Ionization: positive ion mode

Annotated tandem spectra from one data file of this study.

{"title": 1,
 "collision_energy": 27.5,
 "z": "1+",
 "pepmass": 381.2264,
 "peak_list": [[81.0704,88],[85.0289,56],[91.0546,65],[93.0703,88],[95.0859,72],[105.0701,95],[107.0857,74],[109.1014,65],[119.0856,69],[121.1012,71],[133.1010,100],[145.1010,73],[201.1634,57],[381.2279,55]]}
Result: Ion formula C21H33O6+; adduct and structure open.
Peak assignments: 381.2279 C21H33O6+ (precursor) | 201.1634 C15H21+ | 145.1010 C11H13+ | 133.1010 C10H13+ | 121.1012 C9H13+ | 119.0856 C9H11+ | 109.1014 C8H13+ | 107.0857 C8H11+ | 105.0701 C8H9+ | 95.0859 C7H11+ | 93.0703 C7H9+ | 91.0546 C7H7+ | 85.0289 C4H5O2+ | 81.0704 C6H9+

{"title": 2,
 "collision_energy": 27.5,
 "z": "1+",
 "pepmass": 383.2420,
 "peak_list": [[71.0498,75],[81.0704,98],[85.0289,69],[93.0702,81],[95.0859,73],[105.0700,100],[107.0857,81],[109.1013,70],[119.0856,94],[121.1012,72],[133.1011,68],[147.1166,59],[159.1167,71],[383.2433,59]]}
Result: Ion formula C21H35O6+; adduct and structure open. Likely class: Prenol lipids.
Peak assignments: 383.2433 C21H35O6+ (precursor) | 159.1167 C12H15+ | 147.1166 C11H15+ | 133.1011 C10H13+ | 121.1012 C9H13+ | 119.0856 C9H11+ | 109.1013 C8H13+ | 107.0857 C8H11+ | 105.0700 C8H9+ | 95.0859 C7H11+ | 93.0702 C7H9+ | 85.0289 C4H5O2+ | 81.0704 C6H9+ | 71.0498 C4H7O+

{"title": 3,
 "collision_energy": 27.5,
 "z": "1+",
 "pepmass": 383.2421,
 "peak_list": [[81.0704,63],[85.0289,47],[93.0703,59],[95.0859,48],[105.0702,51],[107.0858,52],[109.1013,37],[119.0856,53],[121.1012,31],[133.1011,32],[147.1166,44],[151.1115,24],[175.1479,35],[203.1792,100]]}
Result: Ion C21H35O6+, likely [M+H]+ of C21H34O6; structure open. Likely class: Prenol lipids.
Peak assignments: 203.1792 C15H23+ | 175.1479 C13H19+ | 151.1115 C10H15O+ | 147.1166 C11H15+ | 133.1011 C10H13+ | 121.1012 C9H13+ | 119.0856 C9H11+ | 109.1013 C8H13+ | 107.0858 C8H11+ | 105.0702 C8H9+ | 95.0859 C7H11+ | 93.0703 C7H9+ | 85.0289 C4H5O2+ | 81.0704 C6H9+

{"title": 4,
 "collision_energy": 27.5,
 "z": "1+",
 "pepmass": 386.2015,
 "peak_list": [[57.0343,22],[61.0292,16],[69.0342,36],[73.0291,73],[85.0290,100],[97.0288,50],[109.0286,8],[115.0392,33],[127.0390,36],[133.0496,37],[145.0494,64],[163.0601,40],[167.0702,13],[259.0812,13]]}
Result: Ion C15H32NO10+, likely [M+NH4]+ of C15H28O10; structure open.
Peak assignments: 167.0702 C9H11O3+ | 163.0601 C6H11O5+ | 145.0494 C6H9O4+ | 133.0496 C5H9O4+ | 127.0390 C6H7O3+ | 115.0392 C5H7O3+ | 109.0286 C6H5O2+ | 97.0288 C5H5O2+ | 85.0290 C4H5O2+ | 73.0291 C3H5O2+ | 69.0342 C4H5O+ | 61.0292 C2H5O2+ | 57.0343 C3H5O+

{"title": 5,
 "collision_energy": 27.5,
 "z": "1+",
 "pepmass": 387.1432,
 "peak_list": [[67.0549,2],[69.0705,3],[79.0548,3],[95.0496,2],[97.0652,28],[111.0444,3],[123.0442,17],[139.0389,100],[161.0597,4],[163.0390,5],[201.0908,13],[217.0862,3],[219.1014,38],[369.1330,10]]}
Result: Ion formula C21H23O7+; adduct and structure open.
Peak assignments: 369.1330 C21H21O6+ (loss of H2O) | 219.1014 C13H15O3+ | 201.0908 C13H13O2+ | 163.0390 C9H7O3+ | 139.0389 C7H7O3+ | 123.0442 C7H7O2+ | 97.0652 C6H9O+

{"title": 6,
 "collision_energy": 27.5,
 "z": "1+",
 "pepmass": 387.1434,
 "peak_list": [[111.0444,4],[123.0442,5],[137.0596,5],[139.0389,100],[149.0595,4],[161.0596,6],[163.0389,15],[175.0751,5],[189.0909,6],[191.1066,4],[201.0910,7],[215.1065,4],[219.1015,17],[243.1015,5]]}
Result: Ion formula C21H23O7+; adduct and structure open.
Peak assignments: 243.1015 C15H15O3+ | 219.1015 C13H15O3+ | 201.0910 C13H13O2+ | 189.0909 C12H13O2+ | 175.0751 C11H11O2+ | 163.0389 C9H7O3+ | 161.0596 C10H9O2+ | 139.0389 C7H7O3+ | 137.0596 C8H9O2+ | 123.0442 C7H7O2+ | 111.0444 C6H7O2+

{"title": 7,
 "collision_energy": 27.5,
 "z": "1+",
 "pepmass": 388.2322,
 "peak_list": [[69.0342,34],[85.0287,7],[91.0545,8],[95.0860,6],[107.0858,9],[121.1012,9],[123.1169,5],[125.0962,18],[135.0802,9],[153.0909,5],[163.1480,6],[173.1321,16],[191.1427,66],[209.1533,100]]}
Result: Ion C19H34NO7+, likely [M+NH4]+ of C19H30O7; structure open.
Peak assignments: 209.1533 C13H21O2+ | 191.1427 C13H19O+ | 173.1321 C13H17+ | 163.1480 C12H19+ | 153.0909 C9H13O2+ | 135.0802 C9H11O+ | 125.0962 C8H13O+ | 123.1169 C9H15+ | 121.1012 C9H13+ | 107.0858 C8H11+ | 95.0860 C7H11+ | 91.0545 C7H7+ | 85.0287 C4H5O2+ | 69.0342 C4H5O+

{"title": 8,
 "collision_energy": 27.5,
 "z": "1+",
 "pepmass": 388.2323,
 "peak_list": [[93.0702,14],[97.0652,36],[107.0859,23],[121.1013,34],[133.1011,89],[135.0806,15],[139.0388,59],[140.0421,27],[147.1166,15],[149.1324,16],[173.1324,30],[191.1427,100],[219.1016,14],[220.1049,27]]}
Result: Ion C19H34NO7+, likely [M+NH4]+ of C19H30O7; structure open.
Peak assignments: 191.1427 C13H19O+ | 173.1324 C13H17+ | 149.1324 C11H17+ | 147.1166 C11H15+ | 139.0388 C7H7O3+ | 135.0806 C9H11O+ | 133.1011 C10H13+ | 121.1013 C9H13+ | 107.0859 C8H11+ | 97.0652 C6H9O+ | 93.0702 C7H9+
Possible structures for C19H30O7 [M+NH4]+ (probability): CC(=O)C=CC1C(C)=CC(OC2OC(CO)C(O)C(O)C2O)CC1(C)C: 0.16 | something else: 0.84

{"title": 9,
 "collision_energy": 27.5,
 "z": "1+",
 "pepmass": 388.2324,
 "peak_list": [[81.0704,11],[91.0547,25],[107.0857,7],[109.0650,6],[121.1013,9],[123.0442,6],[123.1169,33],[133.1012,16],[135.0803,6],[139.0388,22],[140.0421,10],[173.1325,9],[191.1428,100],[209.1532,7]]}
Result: Ion C19H34NO7+, likely [M+NH4]+ of C19H30O7; structure open.
Peak assignments: 209.1532 C13H21O2+ | 191.1428 C13H19O+ | 173.1325 C13H17+ | 139.0388 C7H7O3+ | 135.0803 C9H11O+ | 133.1012 C10H13+ | 123.1169 C9H15+ | 123.0442 C7H7O2+ | 121.1013 C9H13+ | 109.0650 C7H9O+ | 107.0857 C8H11+ | 91.0547 C7H7+ | 81.0704 C6H9+

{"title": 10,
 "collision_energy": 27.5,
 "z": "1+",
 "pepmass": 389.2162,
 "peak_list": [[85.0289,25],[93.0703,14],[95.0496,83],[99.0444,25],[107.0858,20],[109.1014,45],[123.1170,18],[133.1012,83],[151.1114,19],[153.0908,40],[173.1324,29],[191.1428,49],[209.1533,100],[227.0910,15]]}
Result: Ion C19H33O8+, likely [M+H]+ of C19H32O8; structure open.
Peak assignments: 227.0910 C11H15O5+ | 209.1533 C13H21O2+ | 191.1428 C13H19O+ | 173.1324 C13H17+ | 153.0908 C9H13O2+ | 151.1114 C10H15O+ | 133.1012 C10H13+ | 123.1170 C9H15+ | 109.1014 C8H13+ | 107.0858 C8H11+ | 99.0444 C5H7O2+ | 95.0496 C6H7O+ | 93.0703 C7H9+ | 85.0289 C4H5O2+

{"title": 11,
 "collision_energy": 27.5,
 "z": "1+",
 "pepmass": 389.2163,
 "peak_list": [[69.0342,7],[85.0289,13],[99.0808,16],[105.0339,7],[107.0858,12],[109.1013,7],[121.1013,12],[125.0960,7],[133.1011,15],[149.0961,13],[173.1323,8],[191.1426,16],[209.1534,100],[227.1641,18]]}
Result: Ion C19H33O8+, likely [M+H]+ of C19H32O8; structure open. Likely class: Fatty Acyls.
Peak assignments: 227.1641 C13H23O3+ | 209.1534 C13H21O2+ | 191.1426 C13H19O+ | 173.1323 C13H17+ | 149.0961 C10H13O+ | 133.1011 C10H13+ | 125.0960 C8H13O+ | 121.1013 C9H13+ | 109.1013 C8H13+ | 107.0858 C8H11+ | 105.0339 C7H5O+ | 99.0808 C6H11O+ | 85.0289 C4H5O2+ | 69.0342 C4H5O+

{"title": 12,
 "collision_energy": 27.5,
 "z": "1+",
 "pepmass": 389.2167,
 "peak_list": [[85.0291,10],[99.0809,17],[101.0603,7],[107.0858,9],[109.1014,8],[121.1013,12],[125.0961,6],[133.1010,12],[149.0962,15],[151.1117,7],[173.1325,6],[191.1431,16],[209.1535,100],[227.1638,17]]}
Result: Ion C19H33O8+, likely [M+H]+ of C19H32O8; structure open. Likely class: Fatty Acyls.
Peak assignments: 227.1638 C13H23O3+ | 209.1535 C13H21O2+ | 191.1431 C13H19O+ | 173.1325 C13H17+ | 151.1117 C10H15O+ | 149.0962 C10H13O+ | 133.1010 C10H13+ | 125.0961 C8H13O+ | 121.1013 C9H13+ | 109.1014 C8H13+ | 107.0858 C8H11+ | 101.0603 C5H9O2+ | 99.0809 C6H11O+ | 85.0291 C4H5O2+

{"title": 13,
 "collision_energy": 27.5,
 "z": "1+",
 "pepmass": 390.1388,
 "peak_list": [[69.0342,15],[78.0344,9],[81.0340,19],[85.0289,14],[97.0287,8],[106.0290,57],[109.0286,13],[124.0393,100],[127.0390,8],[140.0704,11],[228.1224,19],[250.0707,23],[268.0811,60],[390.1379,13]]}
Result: Ion formula C16H24NO10+; adduct and structure open.
Peak assignments: 390.1379 C16H24NO10+ (precursor) | 268.0811 C12H14NO6+ | 228.1224 C11H18NO4+ | 140.0704 C7H10NO2+ | 127.0390 C6H7O3+ | 124.0393 C6H6NO2+ | 109.0286 C6H5O2+ | 106.0290 C6H4NO+ | 97.0287 C5H5O2+ | 85.0289 C4H5O2+ | 81.0340 C5H5O+ | 78.0344 C5H4N+ | 69.0342 C4H5O+

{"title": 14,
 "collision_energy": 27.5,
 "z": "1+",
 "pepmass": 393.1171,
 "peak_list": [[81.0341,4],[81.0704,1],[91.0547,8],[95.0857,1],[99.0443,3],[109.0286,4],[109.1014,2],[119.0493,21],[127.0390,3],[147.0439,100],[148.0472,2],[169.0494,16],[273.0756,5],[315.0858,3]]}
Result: Best ion formula, uncertain: C19H21O9+.
Peak assignments: 273.0756 C15H13O5+ | 169.0494 C8H9O4+ | 147.0439 C9H7O2+ | 119.0493 C8H7O+ | 91.0547 C7H7+

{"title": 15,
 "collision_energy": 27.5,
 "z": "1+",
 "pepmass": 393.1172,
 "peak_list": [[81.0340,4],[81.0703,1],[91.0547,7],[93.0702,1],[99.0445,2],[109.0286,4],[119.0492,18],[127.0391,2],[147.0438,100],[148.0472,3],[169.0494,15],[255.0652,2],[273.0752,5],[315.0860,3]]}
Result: Best ion formula, uncertain: C19H21O9+.
Peak assignments: 273.0752 C15H13O5+ | 169.0494 C8H9O4+ | 147.0438 C9H7O2+ | 119.0492 C8H7O+ | 91.0547 C7H7+ | 81.0340 C5H5O+

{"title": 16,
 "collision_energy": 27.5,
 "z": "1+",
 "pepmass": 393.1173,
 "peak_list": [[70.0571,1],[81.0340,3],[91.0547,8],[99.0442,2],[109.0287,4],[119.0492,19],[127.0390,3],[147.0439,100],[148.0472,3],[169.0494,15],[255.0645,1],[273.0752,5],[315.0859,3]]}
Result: Best ion formula, uncertain: C19H21O9+.
Peak assignments: 273.0752 C15H13O5+ | 169.0494 C8H9O4+ | 147.0439 C9H7O2+ | 119.0492 C8H7O+ | 91.0547 C7H7+

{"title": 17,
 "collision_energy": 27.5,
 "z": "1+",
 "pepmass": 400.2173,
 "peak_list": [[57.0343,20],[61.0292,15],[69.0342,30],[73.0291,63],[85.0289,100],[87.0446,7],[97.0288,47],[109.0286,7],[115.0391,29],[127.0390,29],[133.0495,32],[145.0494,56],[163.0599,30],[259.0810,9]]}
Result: Ion C16H34NO10+, likely [M+NH4]+ of C16H30O10; structure open. Likely class: Fatty Acyls.
Peak assignments: 163.0599 C6H11O5+ | 145.0494 C6H9O4+ | 133.0495 C5H9O4+ | 127.0390 C6H7O3+ | 115.0391 C5H7O3+ | 109.0286 C6H5O2+ | 97.0288 C5H5O2+ | 87.0446 C4H7O2+ | 85.0289 C4H5O2+ | 73.0291 C3H5O2+ | 69.0342 C4H5O+ | 61.0292 C2H5O2+ | 57.0343 C3H5O+
Possible structures for C16H30O10 [M+NH4]+ (probability): CC(C)CCOC1OC(COC2OCC(O)C(O)C2O)C(O)C(O)C1O: 0.10 | CCCCCOC1OC(COC2OCC(O)C(O)C2O)C(O)C(O)C1O (in silico): 0.08 | something else: 0.82

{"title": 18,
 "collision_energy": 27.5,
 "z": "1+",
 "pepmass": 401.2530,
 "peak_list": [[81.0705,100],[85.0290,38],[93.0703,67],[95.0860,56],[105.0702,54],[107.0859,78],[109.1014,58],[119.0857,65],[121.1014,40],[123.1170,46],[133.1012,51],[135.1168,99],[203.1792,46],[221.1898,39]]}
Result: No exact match. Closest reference: Linarionoside B, CC1=C(CCC(C)OC2OC(CO)C(O)C(O)C2O)C(C)(C)CC(O)C1 ([M+H]+ 375.2377), shifted by +26.0157 (+C2H2). That gives C21H36O7 ([M+H]+). Treat the relationship as a lead only.
Peak assignments: 203.1792 C15H23+ | 135.1168 C10H15+ | 133.1012 C10H13+ | 123.1170 C9H15+ | 121.1014 C9H13+ | 119.0857 C9H11+ | 109.1014 C8H13+ | 107.0859 C8H11+ | 105.0702 C8H9+ | 95.0860 C7H11+ | 93.0703 C7H9+ | 85.0290 C4H5O2+ | 81.0705 C6H9+

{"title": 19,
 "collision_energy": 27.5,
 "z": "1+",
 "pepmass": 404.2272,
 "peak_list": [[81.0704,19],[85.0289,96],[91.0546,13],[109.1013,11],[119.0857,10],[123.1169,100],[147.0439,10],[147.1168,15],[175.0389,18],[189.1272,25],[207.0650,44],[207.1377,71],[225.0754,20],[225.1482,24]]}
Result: Ion C19H34NO8+, likely [M+NH4]+ of C19H30O8; structure open.
Peak assignments: 225.1482 C13H21O3+ | 207.1377 C13H19O2+ | 207.0650 C11H11O4+ | 189.1272 C13H17O+ | 175.0389 C10H7O3+ | 147.1168 C11H15+ | 147.0439 C9H7O2+ | 123.1169 C9H15+ | 119.0857 C9H11+ | 109.1013 C8H13+ | 91.0546 C7H7+ | 85.0289 C4H5O2+ | 81.0704 C6H9+
Possible structures for C19H30O8 [M+NH4]+ (probability): CC(=O)C=C(O)C1=C(C)CC(OC2OC(CO)C(O)C(O)C2O)CC1(C)C: 0.19 | something else: 0.81

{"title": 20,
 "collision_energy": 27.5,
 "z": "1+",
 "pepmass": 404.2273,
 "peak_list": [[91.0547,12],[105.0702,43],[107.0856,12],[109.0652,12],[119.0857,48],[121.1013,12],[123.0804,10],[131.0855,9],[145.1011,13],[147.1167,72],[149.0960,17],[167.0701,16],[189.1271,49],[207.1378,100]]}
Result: Ion C19H34NO8+, likely [M+NH4]+ of C19H30O8; structure open.
Peak assignments: 207.1378 C13H19O2+ | 189.1271 C13H17O+ | 167.0701 C9H11O3+ | 149.0960 C10H13O+ | 147.1167 C11H15+ | 145.1011 C11H13+ | 131.0855 C10H11+ | 123.0804 C8H11O+ | 121.1013 C9H13+ | 119.0857 C9H11+ | 109.0652 C7H9O+ | 107.0856 C8H11+ | 105.0702 C8H9+ | 91.0547 C7H7+

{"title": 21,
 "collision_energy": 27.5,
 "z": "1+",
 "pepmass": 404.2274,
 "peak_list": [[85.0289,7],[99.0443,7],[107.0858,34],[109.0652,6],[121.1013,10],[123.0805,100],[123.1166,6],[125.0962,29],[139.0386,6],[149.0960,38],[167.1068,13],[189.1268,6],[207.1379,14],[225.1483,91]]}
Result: Ion C19H34NO8+, likely [M+NH4]+ of C19H30O8; structure open.
Peak assignments: 225.1483 C13H21O3+ | 207.1379 C13H19O2+ | 189.1268 C13H17O+ | 167.1068 C10H15O2+ | 149.0960 C10H13O+ | 139.0386 C7H7O3+ | 125.0962 C8H13O+ | 123.1166 C9H15+ | 123.0805 C8H11O+ | 121.1013 C9H13+ | 109.0652 C7H9O+ | 107.0858 C8H11+ | 99.0443 C5H7O2+ | 85.0289 C4H5O2+

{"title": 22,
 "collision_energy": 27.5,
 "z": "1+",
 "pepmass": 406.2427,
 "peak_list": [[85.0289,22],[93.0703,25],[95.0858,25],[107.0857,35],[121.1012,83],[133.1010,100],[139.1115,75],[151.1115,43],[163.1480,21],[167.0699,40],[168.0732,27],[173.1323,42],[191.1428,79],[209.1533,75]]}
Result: Ion C19H36NO8+, likely [M+NH4]+ of C19H32O8; structure open. Likely class: Prenol lipids.
Peak assignments: 209.1533 C13H21O2+ | 191.1428 C13H19O+ | 173.1323 C13H17+ | 167.0699 C9H11O3+ | 163.1480 C12H19+ | 151.1115 C10H15O+ | 139.1115 C9H15O+ | 133.1010 C10H13+ | 121.1012 C9H13+ | 107.0857 C8H11+ | 95.0858 C7H11+ | 93.0703 C7H9+ | 85.0289 C4H5O2+
Possible structures for C19H32O8 [M+NH4]+ (probability): CC(=O)CCC1=C(C)C(OC2OC(CO)C(O)C(O)C2O)C(O)CC1(C)C: 0.06 | Icariside B8, CC(=O)CCC1=C(C)C(O)C(OC2OC(CO)C(O)C(O)C2O)CC1(C)C: 0.06 | CC(=O)CCC1C(C)=CC(OC2OC(CO)C(O)C(O)C2O)C(O)C1(C)C: 0.03 | something else: 0.85

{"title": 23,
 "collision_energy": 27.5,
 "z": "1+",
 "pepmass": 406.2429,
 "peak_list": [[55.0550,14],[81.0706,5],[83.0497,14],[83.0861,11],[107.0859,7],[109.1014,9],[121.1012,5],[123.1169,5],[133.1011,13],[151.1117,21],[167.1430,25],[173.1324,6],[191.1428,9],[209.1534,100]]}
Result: Ion C19H36NO8+, likely [M+NH4]+ of C19H32O8; structure open.
Peak assignments: 209.1534 C13H21O2+ | 191.1428 C13H19O+ | 173.1324 C13H17+ | 167.1430 C11H19O+ | 151.1117 C10H15O+ | 133.1011 C10H13+ | 123.1169 C9H15+ | 121.1012 C9H13+ | 109.1014 C8H13+ | 107.0859 C8H11+ | 83.0861 C6H11+ | 83.0497 C5H7O+ | 81.0706 C6H9+ | 55.0550 C4H7+

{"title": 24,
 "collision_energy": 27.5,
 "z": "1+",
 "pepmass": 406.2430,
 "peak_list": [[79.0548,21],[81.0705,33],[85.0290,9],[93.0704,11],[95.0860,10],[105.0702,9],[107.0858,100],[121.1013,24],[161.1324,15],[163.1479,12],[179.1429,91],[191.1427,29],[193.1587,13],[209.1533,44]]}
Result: Ion C19H36NO8+, likely [M+NH4]+ of C19H32O8; structure open.
Peak assignments: 209.1533 C13H21O2+ | 193.1587 C13H21O+ | 191.1427 C13H19O+ | 179.1429 C12H19O+ | 163.1479 C12H19+ | 161.1324 C12H17+ | 121.1013 C9H13+ | 107.0858 C8H11+ | 105.0702 C8H9+ | 95.0860 C7H11+ | 93.0704 C7H9+ | 85.0290 C4H5O2+ | 81.0705 C6H9+ | 79.0548 C6H7+

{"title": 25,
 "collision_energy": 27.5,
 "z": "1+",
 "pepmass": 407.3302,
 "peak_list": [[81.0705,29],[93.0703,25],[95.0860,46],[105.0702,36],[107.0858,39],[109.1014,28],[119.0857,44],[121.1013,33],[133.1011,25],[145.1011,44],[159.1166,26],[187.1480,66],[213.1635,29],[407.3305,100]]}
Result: Ion formula C29H43O+; adduct and structure open. Likely class: Prenol lipids.
Peak assignments: 407.3305 C29H43O+ (precursor) | 213.1635 C16H21+ | 187.1480 C14H19+ | 159.1166 C12H15+ | 145.1011 C11H13+ | 133.1011 C10H13+ | 121.1013 C9H13+ | 119.0857 C9H11+ | 109.1014 C8H13+ | 107.0858 C8H11+ | 105.0702 C8H9+ | 95.0860 C7H11+ | 93.0703 C7H9+ | 81.0705 C6H9+

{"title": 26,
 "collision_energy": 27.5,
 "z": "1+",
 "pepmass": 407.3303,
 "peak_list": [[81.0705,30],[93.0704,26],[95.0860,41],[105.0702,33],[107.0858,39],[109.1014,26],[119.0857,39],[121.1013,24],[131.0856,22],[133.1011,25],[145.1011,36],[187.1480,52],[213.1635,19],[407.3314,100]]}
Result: Ion formula C29H43O+; adduct and structure open. Likely class: Prenol lipids.
Peak assignments: 407.3314 C29H43O+ (precursor) | 213.1635 C16H21+ | 187.1480 C14H19+ | 145.1011 C11H13+ | 133.1011 C10H13+ | 131.0856 C10H11+ | 121.1013 C9H13+ | 119.0857 C9H11+ | 109.1014 C8H13+ | 107.0858 C8H11+ | 105.0702 C8H9+ | 95.0860 C7H11+ | 93.0704 C7H9+ | 81.0705 C6H9+

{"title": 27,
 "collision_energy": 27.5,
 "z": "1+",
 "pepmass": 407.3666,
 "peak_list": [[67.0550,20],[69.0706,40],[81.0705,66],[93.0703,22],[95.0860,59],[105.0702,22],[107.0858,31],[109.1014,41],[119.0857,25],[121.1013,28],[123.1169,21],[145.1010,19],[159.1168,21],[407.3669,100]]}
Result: Ion formula C30H47+; adduct and structure open.
Peak assignments: 407.3669 C30H47+ (precursor) | 159.1168 C12H15+ | 145.1010 C11H13+ | 123.1169 C9H15+ | 121.1013 C9H13+ | 119.0857 C9H11+ | 109.1014 C8H13+ | 107.0858 C8H11+ | 105.0702 C8H9+ | 95.0860 C7H11+ | 93.0703 C7H9+ | 81.0705 C6H9+ | 69.0706 C5H9+ | 67.0550 C5H7+

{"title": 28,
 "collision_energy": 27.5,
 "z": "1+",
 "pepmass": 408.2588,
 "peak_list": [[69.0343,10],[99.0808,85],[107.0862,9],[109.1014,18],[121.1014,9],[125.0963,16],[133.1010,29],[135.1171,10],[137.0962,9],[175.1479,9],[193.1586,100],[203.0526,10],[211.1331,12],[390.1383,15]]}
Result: Ion C19H38NO8+, likely [M+NH4]+ of C19H34O8; structure open.
Peak assignments: 211.1331 C12H19O3+ | 193.1586 C13H21O+ | 175.1479 C13H19+ | 137.0962 C9H13O+ | 135.1171 C10H15+ | 133.1010 C10H13+ | 125.0963 C8H13O+ | 121.1014 C9H13+ | 109.1014 C8H13+ | 107.0862 C8H11+ | 99.0808 C6H11O+ | 69.0343 C4H5O+

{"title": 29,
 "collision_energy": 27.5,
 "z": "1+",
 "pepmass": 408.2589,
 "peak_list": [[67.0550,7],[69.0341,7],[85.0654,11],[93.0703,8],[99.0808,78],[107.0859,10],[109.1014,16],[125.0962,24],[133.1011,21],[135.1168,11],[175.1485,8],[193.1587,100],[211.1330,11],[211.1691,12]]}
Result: Ion C19H38NO8+, likely [M+NH4]+ of C19H34O8; structure open.
Peak assignments: 211.1691 C13H23O2+ | 211.1330 C12H19O3+ | 193.1587 C13H21O+ | 175.1485 C13H19+ | 135.1168 C10H15+ | 133.1011 C10H13+ | 125.0962 C8H13O+ | 109.1014 C8H13+ | 107.0859 C8H11+ | 99.0808 C6H11O+ | 93.0703 C7H9+ | 85.0654 C5H9O+ | 69.0341 C4H5O+ | 67.0550 C5H7+

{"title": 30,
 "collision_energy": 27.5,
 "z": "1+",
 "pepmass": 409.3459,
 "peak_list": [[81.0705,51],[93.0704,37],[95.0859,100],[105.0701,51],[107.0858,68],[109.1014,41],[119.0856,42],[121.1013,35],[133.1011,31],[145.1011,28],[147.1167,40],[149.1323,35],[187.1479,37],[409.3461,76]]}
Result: Ion formula C29H45O+; adduct and structure open.
Peak assignments: 409.3461 C29H45O+ (precursor) | 187.1479 C14H19+ | 149.1323 C11H17+ | 147.1167 C11H15+ | 145.1011 C11H13+ | 133.1011 C10H13+ | 121.1013 C9H13+ | 119.0856 C9H11+ | 109.1014 C8H13+ | 107.0858 C8H11+ | 105.0701 C8H9+ | 95.0859 C7H11+ | 93.0704 C7H9+ | 81.0705 C6H9+

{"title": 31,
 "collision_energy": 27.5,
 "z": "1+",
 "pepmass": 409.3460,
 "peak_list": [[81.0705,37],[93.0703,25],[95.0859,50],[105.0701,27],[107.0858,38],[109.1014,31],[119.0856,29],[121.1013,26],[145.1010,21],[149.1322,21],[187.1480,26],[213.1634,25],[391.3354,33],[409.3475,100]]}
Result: Ion formula C29H45O+; adduct and structure open.
Peak assignments: 409.3475 C29H45O+ (precursor) | 391.3354 C29H43+ (loss of H2O) | 213.1634 C16H21+ | 187.1480 C14H19+ | 149.1322 C11H17+ | 145.1010 C11H13+ | 121.1013 C9H13+ | 119.0856 C9H11+ | 109.1014 C8H13+ | 107.0858 C8H11+ | 105.0701 C8H9+ | 95.0859 C7H11+ | 93.0703 C7H9+ | 81.0705 C6H9+

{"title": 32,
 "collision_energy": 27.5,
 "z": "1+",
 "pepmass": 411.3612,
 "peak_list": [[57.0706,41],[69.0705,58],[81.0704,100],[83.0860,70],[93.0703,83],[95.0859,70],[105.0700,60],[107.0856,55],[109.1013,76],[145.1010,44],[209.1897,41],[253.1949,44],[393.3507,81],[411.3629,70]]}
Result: Ion formula C29H47O+; adduct and structure open. Likely class: Steroids and steroid derivatives.
Peak assignments: 411.3629 C29H47O+ (precursor) | 393.3507 C29H45+ (loss of H2O) | 253.1949 C19H25+ | 209.1897 C14H25O+ | 145.1010 C11H13+ | 109.1013 C8H13+ | 107.0856 C8H11+ | 105.0700 C8H9+ | 95.0859 C7H11+ | 93.0703 C7H9+ | 83.0860 C6H11+ | 81.0704 C6H9+ | 69.0705 C5H9+ | 57.0706 C4H9+
Possible structures (probability): Stigmastentriol, CCC(CC(O)C(C)C1CCC2C3C(O)C=C4CC(O)CCC4(C)C3CCC12C)C(C)C as [M+H-2H2O]+: 0.05 | 7alpha-Hydroxystigmasterol, CCC(C=CC(C)C1CCC2C3C(O)C=C4CC(O)CCC4(C)C3CCC12C)C(C)C as [M+H-H2O]+: 0.04 | C=C1CCC(O)CC1=CC=C1CCCC2(C)C1CCC2C(C)C=CC(CC)C(C)C as [M+H]+: 0.04 | something else: 0.87

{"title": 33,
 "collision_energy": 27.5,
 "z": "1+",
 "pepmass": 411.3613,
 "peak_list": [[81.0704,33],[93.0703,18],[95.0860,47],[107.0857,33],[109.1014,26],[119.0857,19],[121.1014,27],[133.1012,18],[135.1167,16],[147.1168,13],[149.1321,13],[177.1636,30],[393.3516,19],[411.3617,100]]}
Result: Ion formula C29H47O+; adduct and structure open. Likely class: Prenol lipids.
Peak assignments: 411.3617 C29H47O+ (precursor) | 393.3516 C29H45+ (loss of H2O) | 177.1636 C13H21+ | 149.1321 C11H17+ | 147.1168 C11H15+ | 135.1167 C10H15+ | 133.1012 C10H13+ | 121.1014 C9H13+ | 119.0857 C9H11+ | 109.1014 C8H13+ | 107.0857 C8H11+ | 95.0860 C7H11+ | 93.0703 C7H9+ | 81.0704 C6H9+
